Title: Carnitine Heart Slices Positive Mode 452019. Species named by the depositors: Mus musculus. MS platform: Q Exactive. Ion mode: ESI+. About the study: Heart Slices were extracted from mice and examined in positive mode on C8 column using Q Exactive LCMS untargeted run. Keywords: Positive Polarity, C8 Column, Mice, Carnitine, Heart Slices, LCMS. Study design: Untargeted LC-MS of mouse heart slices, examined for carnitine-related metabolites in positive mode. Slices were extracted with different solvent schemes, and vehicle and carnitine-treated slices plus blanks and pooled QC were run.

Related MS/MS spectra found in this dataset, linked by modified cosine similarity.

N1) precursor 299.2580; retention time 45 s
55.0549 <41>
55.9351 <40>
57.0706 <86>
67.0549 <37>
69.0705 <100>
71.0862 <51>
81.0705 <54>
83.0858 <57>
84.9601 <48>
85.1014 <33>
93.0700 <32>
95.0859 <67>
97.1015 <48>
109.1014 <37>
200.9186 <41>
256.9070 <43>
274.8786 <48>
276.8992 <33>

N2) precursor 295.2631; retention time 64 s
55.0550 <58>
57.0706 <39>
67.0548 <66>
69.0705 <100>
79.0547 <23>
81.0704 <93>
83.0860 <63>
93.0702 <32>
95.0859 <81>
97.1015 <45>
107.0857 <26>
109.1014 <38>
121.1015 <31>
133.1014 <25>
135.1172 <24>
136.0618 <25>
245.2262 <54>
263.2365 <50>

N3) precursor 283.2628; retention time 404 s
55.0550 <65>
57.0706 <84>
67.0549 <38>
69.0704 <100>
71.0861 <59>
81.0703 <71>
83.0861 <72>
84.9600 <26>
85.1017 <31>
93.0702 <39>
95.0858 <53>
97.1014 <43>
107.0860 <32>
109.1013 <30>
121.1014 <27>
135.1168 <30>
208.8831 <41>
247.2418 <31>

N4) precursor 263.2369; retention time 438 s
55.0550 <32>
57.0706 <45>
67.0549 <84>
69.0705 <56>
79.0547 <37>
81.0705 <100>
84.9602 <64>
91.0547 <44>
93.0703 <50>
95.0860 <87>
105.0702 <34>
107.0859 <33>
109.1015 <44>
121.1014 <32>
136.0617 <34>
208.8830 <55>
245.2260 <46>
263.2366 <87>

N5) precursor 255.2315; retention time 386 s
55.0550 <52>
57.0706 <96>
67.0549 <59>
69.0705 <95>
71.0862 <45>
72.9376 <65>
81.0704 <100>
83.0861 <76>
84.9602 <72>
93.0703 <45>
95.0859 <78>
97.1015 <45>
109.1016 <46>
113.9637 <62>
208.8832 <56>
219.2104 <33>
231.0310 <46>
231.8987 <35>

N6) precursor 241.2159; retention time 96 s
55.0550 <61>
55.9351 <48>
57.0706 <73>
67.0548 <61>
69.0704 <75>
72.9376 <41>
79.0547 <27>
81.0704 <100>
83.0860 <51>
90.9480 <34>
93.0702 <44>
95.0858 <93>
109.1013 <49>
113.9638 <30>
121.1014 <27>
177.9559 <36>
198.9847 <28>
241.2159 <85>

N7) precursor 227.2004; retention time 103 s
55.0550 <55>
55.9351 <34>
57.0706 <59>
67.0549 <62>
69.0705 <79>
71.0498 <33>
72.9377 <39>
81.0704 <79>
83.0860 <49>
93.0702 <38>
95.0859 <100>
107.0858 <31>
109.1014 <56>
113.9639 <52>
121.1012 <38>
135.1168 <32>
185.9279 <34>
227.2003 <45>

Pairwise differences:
N3 = N4 +H4O (20.0258)
N3 = N5 +C2H4 (28.0313)
N1 = N3 +O (15.9952)
N2 = N4 +CH4O (32.0261)
N5 = N6 +CH2 (14.0156)
N6 = N7 +CH2 (14.0155)

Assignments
N3: [M+H]+ of C18H34O2. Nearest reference: FA 18:1; the fit is partial. The chain is known only by its carbons and double bonds. Class: fatty acid.
N4: Composition C18H31O+; not identified further. Likely class: Fatty Acyls.
N5: Composition C16H31O2+; not identified further. Likely class: Fatty Acyls.
N1: Composition C18H35O3+; not identified further.
N2: FA 18:1;O methyl ester, C19H36O3, [M+H-H2O]+ (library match). Belongs to fatty acid ester.
N6: Composition C15H29O2+; not identified further.
N7: Likely formula C14H26O2 ([M+H]+, ion C14H27O2+).
